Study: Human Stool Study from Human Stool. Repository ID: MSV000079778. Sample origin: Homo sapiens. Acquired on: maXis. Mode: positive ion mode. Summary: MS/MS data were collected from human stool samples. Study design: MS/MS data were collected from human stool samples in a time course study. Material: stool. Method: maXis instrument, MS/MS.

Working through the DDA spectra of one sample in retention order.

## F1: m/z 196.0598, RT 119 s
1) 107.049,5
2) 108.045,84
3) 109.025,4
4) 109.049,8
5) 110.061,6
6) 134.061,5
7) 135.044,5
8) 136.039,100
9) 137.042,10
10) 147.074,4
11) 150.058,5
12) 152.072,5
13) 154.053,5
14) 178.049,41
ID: Fragments: 178.049 C9H8NO3+, 136.039 C7H6NO2+, 108.045 C6H6NO+. Tentative: N-Acetyl Mesalazine (C9H9NO4, [M+H]+), CC(=O)Nc1ccc(O)c(C(=O)O)c1, or a close isomer. (Benzenoids / Benzene and substituted derivatives)

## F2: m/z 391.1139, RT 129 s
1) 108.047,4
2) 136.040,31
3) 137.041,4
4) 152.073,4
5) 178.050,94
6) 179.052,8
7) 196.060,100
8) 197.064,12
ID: Fragments: 196.060 C9H10NO4+, 178.050 C9H8NO3+, 136.040 C7H6NO2+. Composition C18H19N2O8+; not identified further. Likely class: Benzene and substituted derivatives.

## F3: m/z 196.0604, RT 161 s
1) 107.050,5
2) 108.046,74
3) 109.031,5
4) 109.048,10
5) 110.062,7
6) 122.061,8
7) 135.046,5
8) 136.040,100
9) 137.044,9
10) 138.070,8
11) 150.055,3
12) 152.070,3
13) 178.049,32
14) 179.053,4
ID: Fragment formulas: 178.049 C9H8NO3+, 136.040 C7H6NO2+, 108.046 C6H6NO+. Formula C9H9NO4, ion [M+H]+. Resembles N-Acetyl Mesalazine (CC(=O)Nc1ccc(O)c(C(=O)O)c1) but not peak for peak; possibly an isomer. (Benzene and substituted derivatives)

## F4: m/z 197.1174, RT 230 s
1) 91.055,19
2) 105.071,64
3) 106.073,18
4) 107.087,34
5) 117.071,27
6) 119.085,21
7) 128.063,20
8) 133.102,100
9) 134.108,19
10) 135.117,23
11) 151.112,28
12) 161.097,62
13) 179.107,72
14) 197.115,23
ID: C11H16O3, [M+H]+: Loliolide or an isomer (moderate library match). CC1(C)CC(O)CC2(C)OC(=O)C=C12. Class: Benzofurans.

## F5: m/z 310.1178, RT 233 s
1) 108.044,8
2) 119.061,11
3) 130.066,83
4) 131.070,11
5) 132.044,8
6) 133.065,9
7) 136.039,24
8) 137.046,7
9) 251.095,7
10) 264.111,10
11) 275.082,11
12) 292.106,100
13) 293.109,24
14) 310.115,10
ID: Peaks explained: 292.106 C17H14N3O2+, 136.039 C7H6NO2+, 130.066 C9H8N+. Likely formula C17H15N3O3 ([M+H]+, ion C17H16N3O3+).

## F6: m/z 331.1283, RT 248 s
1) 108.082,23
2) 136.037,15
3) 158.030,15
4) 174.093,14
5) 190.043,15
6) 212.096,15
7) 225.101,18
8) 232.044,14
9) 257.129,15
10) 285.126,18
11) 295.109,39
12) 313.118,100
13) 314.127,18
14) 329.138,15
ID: Fragments: 313.118 C17H17N2O4+, 295.109 C17H15N2O3+, 285.126 C16H17N2O3+, 257.129 C15H17N2O2+, 225.101 C14H13N2O+, 108.082 C7H10N+. Best ion formula, uncertain: C17H19N2O5+.

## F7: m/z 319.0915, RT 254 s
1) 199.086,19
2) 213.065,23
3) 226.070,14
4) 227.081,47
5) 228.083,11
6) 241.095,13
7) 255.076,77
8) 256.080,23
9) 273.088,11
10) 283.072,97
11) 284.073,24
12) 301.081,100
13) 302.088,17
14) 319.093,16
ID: Fragment formulas: 301.081 C15H13N2O5+, 283.072 C15H11N2O4+, 255.076 C14H11N2O3+, 227.081 C13H11N2O2+, 213.065 C12H9N2O2+, 199.086 C12H11N2O+. Likely formula C15H14N2O6 ([M+H]+, ion C15H15N2O6+).

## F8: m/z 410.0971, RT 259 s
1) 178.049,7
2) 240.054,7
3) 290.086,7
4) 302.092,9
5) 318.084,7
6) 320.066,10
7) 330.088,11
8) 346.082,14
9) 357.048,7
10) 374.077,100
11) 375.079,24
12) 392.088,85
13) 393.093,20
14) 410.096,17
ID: Main product ions: 392.088 C20H14N3O6+, 374.077 C20H12N3O5+. Likely formula C20H15N3O7 ([M+H]+, ion C20H16N3O7+).

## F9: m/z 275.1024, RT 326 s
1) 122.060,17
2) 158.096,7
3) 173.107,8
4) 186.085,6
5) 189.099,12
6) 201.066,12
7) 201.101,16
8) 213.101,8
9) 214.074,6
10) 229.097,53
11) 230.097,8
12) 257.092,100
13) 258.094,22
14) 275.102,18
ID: Fragments: 257.092 C14H13N2O3+, 229.097 C13H13N2O2+, 201.101 C12H13N2O+, 122.060 C7H8NO+. Likely formula C14H14N2O4 ([M+H]+, ion C14H15N2O4+). Likely class: Pyridines and derivatives.

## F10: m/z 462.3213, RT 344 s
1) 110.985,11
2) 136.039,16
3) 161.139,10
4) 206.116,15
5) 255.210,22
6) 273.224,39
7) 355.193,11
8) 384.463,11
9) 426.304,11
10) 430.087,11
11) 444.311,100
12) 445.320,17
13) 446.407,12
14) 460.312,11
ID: Fragment formulas: 444.311 C27H42NO4+, 273.224 C19H29O+, 255.210 C19H27+, 136.039 C7H6NO2+. Best ion formula, uncertain: C27H44NO5+.

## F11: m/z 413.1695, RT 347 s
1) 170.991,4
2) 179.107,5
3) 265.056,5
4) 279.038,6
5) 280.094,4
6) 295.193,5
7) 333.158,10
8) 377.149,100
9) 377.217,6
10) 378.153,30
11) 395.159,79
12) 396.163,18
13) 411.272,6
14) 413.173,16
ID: Assigned ions: 395.159 C22H23N2O5+, 377.149 C22H21N2O4+. Likely formula C22H24N2O6 ([M+H]+, ion C22H25N2O6+).

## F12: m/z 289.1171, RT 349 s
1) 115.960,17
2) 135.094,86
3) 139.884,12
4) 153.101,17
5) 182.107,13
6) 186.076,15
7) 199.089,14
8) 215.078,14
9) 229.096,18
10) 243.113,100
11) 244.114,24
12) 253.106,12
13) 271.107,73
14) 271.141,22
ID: Fragments: 243.113 C14H15N2O2+, 135.094 C8H11N2+. Likely formula C15H16N2O4 ([M+H]+, ion C15H17N2O4+).
Structure candidates for C15H16N2O4 [M+H]+, most likely first: 0.47 Apaziquone, Cn1c(C=CCO)c(CO)c2c1C(=O)C=C(N1CC1)C2=O; 0.53 something else

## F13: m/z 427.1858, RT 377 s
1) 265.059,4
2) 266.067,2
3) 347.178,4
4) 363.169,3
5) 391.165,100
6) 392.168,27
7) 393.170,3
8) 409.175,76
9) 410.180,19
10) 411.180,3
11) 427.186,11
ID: Fragment formulas: 409.175 C23H25N2O5+, 391.165 C23H23N2O4+, 265.059 C15H9N2O3+. Likely formula C23H26N2O6 ([M+H]+, ion C23H27N2O6+). Likely class: Diazanaphthalenes.

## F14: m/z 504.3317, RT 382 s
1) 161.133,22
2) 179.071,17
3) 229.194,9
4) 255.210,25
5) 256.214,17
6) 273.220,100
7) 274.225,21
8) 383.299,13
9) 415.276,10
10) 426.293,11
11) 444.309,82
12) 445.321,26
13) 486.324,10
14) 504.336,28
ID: Likely formula C29H45NO6 ([M+H]+, ion C29H46NO6+). Likely class: Steroids and steroid derivatives.
Structure candidates for C29H45NO6 [M+H]+, most likely first: 0.11 CC(=O)OC1CC(C(=O)O)CNC12OC1CC3C4CCC5CC(O)CCC5(C)C4CCC3(C)C1C2C (in silico); 0.89 something else

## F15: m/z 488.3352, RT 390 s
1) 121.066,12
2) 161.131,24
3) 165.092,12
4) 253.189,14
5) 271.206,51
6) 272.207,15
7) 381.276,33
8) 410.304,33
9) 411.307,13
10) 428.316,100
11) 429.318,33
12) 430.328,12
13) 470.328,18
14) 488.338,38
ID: Fragments: 470.328 C29H44NO4+, 428.316 C27H42NO3+, 410.304 C27H40NO2+, 381.276 C26H37O2+, 271.206 C19H27O+, 161.131 C12H17+. Likely formula C29H45NO5 ([M+H]+, ion C29H46NO5+). Likely class: Steroids and steroid derivatives.

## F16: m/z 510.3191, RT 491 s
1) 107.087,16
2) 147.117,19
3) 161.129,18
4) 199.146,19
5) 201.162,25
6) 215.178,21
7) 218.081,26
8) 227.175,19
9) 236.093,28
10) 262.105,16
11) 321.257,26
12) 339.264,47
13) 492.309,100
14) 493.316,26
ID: Assigned ions: 492.309 C31H42NO4+, 236.093 C12H14NO4+. Composition C31H44NO5+; not identified further. Likely class: Steroids and steroid derivatives.

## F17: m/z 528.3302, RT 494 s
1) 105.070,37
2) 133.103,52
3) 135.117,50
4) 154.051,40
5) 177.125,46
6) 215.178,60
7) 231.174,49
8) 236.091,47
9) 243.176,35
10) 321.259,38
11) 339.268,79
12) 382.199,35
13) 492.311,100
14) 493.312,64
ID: Fragments: 492.311 C31H42NO4+, 339.268 C24H35O+. Likely formula C31H45NO6 ([M+H]+, ion C31H46NO6+). Likely class: Steroids and steroid derivatives.
Structure candidates for C31H45NO6 [M+H]+, most likely first: 0.18 CC(CCC(=O)Nc1ccc(O)c(C(=O)O)c1)C1CCC2C3CCC4CC(O)CCC4(C)C3CC(O)C12C (in silico); 0.06 CC(CCC(=O)Nc1ccc(O)c(C(=O)O)c1)C1CCC2C3C(O)CC4CC(O)CCC4(C)C3CCC12C; 0.76 something else

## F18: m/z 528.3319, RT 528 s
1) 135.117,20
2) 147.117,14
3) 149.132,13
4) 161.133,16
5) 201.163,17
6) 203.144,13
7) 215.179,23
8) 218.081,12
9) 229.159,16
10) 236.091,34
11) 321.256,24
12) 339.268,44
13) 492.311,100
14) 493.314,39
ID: Main product ions: 492.311 C31H42NO4+, 339.268 C24H35O+. Likely formula C31H45NO6 ([M+H]+, ion C31H46NO6+). Likely class: Steroids and steroid derivatives.
Structure candidates for C31H45NO6 [M+H]+, most likely first: 0.18 CC(CCC(=O)Nc1ccc(O)c(C(=O)O)c1)C1CCC2C3CCC4CC(O)CCC4(C)C3CC(O)C12C (in silico); 0.06 CC(CCC(=O)Nc1ccc(O)c(C(=O)O)c1)C1CCC2C3C(O)CC4CC(O)CCC4(C)C3CCC12C; 0.76 something else

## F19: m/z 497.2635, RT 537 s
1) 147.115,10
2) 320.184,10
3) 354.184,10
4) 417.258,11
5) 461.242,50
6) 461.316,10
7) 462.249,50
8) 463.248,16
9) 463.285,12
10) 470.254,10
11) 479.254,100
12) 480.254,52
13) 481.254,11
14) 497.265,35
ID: Fragment formulas: 479.254 C32H32FN2O+, 461.242 C32H30FN2+. Formula C32H33FN2O2 ([M+H]+), rings plus double bonds: 17. No structure assigned.

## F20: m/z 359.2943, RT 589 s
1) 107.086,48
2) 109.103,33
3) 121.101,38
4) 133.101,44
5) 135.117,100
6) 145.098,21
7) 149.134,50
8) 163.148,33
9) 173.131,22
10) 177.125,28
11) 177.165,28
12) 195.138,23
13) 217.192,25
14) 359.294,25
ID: Peaks explained: 149.134 C11H17+, 135.117 C10H15+, 133.101 C10H13+, 121.101 C9H13+, 109.103 C8H13+, 107.086 C8H11+. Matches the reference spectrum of Lithocholic acid. Formula C24H40O3, ion [M+H-H2O]+, structure CC(CCC(=O)O)C1CCC2C3CCC4CC(O)CCC4(C)C3CCC12C. Belongs to Lipids and lipid-like molecules > Steroids and steroid derivatives.

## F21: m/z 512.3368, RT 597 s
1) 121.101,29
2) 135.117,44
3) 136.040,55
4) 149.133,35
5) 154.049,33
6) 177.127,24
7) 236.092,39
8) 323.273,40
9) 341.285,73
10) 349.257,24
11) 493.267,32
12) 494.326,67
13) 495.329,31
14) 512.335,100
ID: Fragment formulas: 494.326 C31H44NO4+, 341.285 C24H37O+, 136.040 C7H6NO2+, 135.117 C10H15+. Likely formula C31H45NO5 ([M+H]+, ion C31H46NO5+). Likely class: Steroids and steroid derivatives.
Structure candidates for C31H45NO5 [M+H]+, most likely first: 0.17 CC(CCC(=O)Nc1ccc(O)c(C(=O)O)c1)C1CCC2C3CCC4CC(O)CCC4(C)C3CCC12C (in silico); 0.06 CC(CCC(=O)Nc1ccc(O)c(C(=O)O)c1)C1CCC2C3C(O)CC4CCCCC4(C)C3CCC12C; 0.77 something else

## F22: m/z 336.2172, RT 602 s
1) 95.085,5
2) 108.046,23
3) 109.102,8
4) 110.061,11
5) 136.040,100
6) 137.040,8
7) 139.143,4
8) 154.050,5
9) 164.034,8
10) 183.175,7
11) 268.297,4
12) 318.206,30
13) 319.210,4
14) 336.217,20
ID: Main product ions: 318.206 C19H28NO3+, 136.040 C7H6NO2+, 108.046 C6H6NO+. Composition C19H30NO4+; not identified further. Likely class: Benzene and substituted derivatives.

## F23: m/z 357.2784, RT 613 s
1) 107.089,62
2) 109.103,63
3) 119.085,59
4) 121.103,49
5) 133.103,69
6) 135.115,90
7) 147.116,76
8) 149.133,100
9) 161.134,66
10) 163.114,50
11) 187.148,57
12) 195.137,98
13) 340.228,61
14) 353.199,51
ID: Main product ions: 195.137 C12H19O2+, 149.133 C11H17+, 147.116 C11H15+, 135.115 C10H15+. Composition C24H37O2+; not identified further. Likely class: Steroids and steroid derivatives.

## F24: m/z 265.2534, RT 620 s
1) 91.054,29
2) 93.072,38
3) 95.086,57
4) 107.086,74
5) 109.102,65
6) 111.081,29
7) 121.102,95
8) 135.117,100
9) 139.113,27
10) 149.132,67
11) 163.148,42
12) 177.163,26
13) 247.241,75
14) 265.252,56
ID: Peaks explained: 247.241 C18H31+, 149.132 C11H17+, 135.117 C10H15+, 121.102 C9H13+, 109.102 C8H13+, 107.086 C8H11+. Composition C18H33O+; not identified further.

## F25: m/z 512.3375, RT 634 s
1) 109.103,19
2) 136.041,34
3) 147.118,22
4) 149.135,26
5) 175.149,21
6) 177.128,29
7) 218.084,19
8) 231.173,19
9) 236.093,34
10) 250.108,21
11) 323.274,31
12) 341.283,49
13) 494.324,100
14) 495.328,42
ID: Assigned ions: 494.324 C31H44NO4+, 341.283 C24H37O+, 323.274 C24H35+, 236.093 C12H14NO4+, 177.128 C12H17O+, 136.041 C7H6NO2+. Likely formula C31H45NO5 ([M+H]+, ion C31H46NO5+). Likely class: Steroids and steroid derivatives.
Structure candidates for C31H45NO5 [M+H]+, most likely first: 0.20 CC(CCC(=O)Nc1ccc(O)c(C(=O)O)c1)C1CCC2C3CCC4CC(O)CCC4(C)C3CCC12C (in silico); 0.05 CC(CCC(=O)Nc1ccc(O)c(C(=O)O)c1)C1CCC2C3C(O)CC4CCCCC4(C)C3CCC12C; 0.75 something else

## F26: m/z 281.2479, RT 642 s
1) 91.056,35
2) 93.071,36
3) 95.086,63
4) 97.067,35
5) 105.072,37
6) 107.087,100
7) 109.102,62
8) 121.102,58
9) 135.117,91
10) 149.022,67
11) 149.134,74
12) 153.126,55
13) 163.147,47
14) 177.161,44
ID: Best ion formula, uncertain: C18H33O2+.

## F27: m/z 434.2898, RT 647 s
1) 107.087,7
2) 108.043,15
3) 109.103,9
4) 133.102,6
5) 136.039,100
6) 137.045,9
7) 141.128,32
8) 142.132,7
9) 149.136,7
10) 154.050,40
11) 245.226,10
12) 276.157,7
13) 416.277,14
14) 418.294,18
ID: Fragments: 416.277 C25H38NO4+, 245.226 C18H29+, 154.050 C7H8NO3+, 141.128 C9H17O+, 136.039 C7H6NO2+, 108.043 C6H6NO+. Composition C25H40NO5+; not identified further. Likely class: Benzene and substituted derivatives.

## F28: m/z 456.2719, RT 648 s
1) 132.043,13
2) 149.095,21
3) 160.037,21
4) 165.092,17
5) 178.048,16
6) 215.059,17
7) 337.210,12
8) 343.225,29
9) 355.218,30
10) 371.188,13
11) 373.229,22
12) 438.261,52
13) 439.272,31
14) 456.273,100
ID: Likely formula C25H39NO5 ([M+Na]+, ion C25H39NNaO5+). Likely class: Benzene and substituted derivatives. Another ion of the same compound would help confirm this.

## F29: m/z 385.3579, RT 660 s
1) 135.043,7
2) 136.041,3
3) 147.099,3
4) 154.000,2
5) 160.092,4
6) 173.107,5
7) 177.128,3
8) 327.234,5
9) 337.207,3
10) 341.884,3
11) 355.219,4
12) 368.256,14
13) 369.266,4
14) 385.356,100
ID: No annotation.

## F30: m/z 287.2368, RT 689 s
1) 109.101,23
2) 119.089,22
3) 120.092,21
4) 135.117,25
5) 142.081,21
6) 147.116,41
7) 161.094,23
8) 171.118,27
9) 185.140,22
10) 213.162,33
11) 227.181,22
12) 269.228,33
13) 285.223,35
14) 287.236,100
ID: Assigned ions: 269.228 C20H29+, 147.116 C11H15+. Composition C20H31O+; not identified further.
Structure candidates for C20H30O [M+H]+, most likely first: 0.15 CC=C(C)C=CC=C(C)C=CC1=C(C)CCCC1(C)CO; 0.10 C=C(C=CC1=C(C)CCCC1(C)C)CC=CC(C)=CCO; 0.75 something else

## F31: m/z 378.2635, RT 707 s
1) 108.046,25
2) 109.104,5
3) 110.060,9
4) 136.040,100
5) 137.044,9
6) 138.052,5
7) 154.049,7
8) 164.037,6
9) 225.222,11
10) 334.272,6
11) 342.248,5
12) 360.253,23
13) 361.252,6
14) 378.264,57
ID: Assigned ions: 136.040 C7H6NO2+, 108.046 C6H6NO+. Likely formula C22H35NO4 ([M+H]+, ion C22H36NO4+). Likely class: Benzene and substituted derivatives.
Structure candidates for C22H35NO4 [M+H]+, most likely first: 0.15 CCCCCCCCCCCCCCC(=O)Nc1ccc(O)c(C(=O)O)c1 (in silico); 0.85 something else

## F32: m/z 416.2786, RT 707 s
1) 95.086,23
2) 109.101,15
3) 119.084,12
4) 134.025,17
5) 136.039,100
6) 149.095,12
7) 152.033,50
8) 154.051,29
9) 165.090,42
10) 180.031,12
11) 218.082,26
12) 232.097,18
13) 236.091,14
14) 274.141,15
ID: Main product ions: 165.090 C10H13O2+, 152.033 C7H6NO3+, 136.039 C7H6NO2+. Likely formula C25H37NO4 ([M+H]+, ion C25H38NO4+). Likely class: Benzene and substituted derivatives.

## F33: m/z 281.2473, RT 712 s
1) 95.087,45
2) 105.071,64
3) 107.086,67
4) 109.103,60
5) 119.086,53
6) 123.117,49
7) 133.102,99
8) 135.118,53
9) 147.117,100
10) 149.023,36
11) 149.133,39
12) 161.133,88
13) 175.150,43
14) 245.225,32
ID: Main product ions: 147.117 C11H15+, 133.102 C10H13+. Composition C18H33O2+; not identified further.

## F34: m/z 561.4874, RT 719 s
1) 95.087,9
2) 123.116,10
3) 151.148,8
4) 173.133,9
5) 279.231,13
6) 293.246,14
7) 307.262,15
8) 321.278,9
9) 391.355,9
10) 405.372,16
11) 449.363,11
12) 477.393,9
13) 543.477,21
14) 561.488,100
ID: Fragment formulas: 543.477 C36H63O3+, 405.372 C27H49O2+, 307.262 C20H35O2+. Composition C36H65O4+; not identified further. Likely class: Fatty Acyls.

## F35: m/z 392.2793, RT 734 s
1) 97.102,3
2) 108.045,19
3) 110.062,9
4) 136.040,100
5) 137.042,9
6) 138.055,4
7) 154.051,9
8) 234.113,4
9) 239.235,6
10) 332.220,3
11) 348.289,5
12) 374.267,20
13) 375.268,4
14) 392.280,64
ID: Fragments: 374.267 C23H36NO3+, 136.040 C7H6NO2+, 108.045 C6H6NO+. Composition C23H38NO4+; not identified further. Likely class: Benzene and substituted derivatives.

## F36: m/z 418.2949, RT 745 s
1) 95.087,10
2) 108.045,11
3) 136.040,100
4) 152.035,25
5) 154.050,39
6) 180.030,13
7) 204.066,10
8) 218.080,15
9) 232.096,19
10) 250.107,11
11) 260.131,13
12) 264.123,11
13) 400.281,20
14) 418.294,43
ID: Main product ions: 400.281 C25H38NO3+, 154.050 C7H8NO3+, 152.035 C7H6NO3+, 136.040 C7H6NO2+. Composition C25H40NO4+; not identified further. Likely class: Benzene and substituted derivatives.
